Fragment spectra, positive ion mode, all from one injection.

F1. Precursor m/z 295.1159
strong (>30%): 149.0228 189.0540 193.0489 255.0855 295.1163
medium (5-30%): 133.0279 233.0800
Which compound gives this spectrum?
Composition C15H19O6+; not identified further. Retention 9.5 min.
Assigned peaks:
  133.0279: C8H5O2+
  149.0228: C8H5O3+
  189.0540: C11H9O3+
  193.0489: C10H9O4+
  233.0800: C13H13O4+
  255.0855: C12H15O6+
  295.1163: C15H19O6+ (precursor)

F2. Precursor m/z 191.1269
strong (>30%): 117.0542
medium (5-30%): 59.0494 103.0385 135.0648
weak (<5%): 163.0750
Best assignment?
Likely formula C9H18O4 ([M+H]+, ion C9H19O4+). Retention 9.5 min.
Assigned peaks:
  59.0494: C3H7O+
  103.0385: C4H7O3+
  117.0542: C5H9O3+
  135.0648: C5H11O4+

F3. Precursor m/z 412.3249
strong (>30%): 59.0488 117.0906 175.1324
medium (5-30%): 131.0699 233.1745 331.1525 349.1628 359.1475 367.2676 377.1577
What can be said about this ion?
Likely formula C20H42O7 ([M+NH4]+, ion C20H46NO7+). Class: Organooxygen compounds. Retention 9.6 min.
Possible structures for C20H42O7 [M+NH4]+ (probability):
  CCOC(C)COC(C)COC(C)COC(C)COC(C)COC(C)CO 34%
  CCOCC(C)OCC(C)OCC(C)OCC(C)OCC(C)OCC(C)O 19%
  something else 47%
Assigned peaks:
  59.0488: C3H7O+
  117.0906: C6H13O2+
  131.0699: C6H11O3+
  175.1324: C9H19O3+
  367.2676: C18H39O7+

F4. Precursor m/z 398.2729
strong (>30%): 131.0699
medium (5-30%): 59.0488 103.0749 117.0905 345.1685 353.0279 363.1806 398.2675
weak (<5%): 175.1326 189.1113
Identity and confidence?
Likely formula C18H36O8 ([M+NH4]+, ion C18H40NO8+). Class: Organooxygen compounds. Retention 9.7 min.
Assigned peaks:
  59.0488: C3H7O+
  103.0749: C5H11O2+
  117.0905: C6H13O2+
  131.0699: C6H11O3+
  175.1326: C9H19O3+

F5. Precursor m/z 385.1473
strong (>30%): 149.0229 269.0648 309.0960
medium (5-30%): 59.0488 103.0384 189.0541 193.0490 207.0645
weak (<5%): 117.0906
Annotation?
Likely formula C18H24O9 ([M+H]+, ion C18H25O9+). Class: Benzene and substituted derivatives. Retention 9.8 min.
Assigned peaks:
  59.0488: C3H7O+
  103.0384: C4H7O3+
  149.0229: C8H5O3+
  189.0541: C11H9O3+
  193.0490: C10H9O4+
  207.0645: C11H11O4+
  269.0648: C12H13O7+
  309.0960: C15H17O7+

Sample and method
Source given for the study: environmental samples
Acquired on: LTQ Orbitrap Elite
Preparation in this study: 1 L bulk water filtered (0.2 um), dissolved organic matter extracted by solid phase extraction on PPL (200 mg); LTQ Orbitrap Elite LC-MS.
Extract: solid phase extraction, PPL 200 mg
Material: bulk seawater dissolved organic matter
Project: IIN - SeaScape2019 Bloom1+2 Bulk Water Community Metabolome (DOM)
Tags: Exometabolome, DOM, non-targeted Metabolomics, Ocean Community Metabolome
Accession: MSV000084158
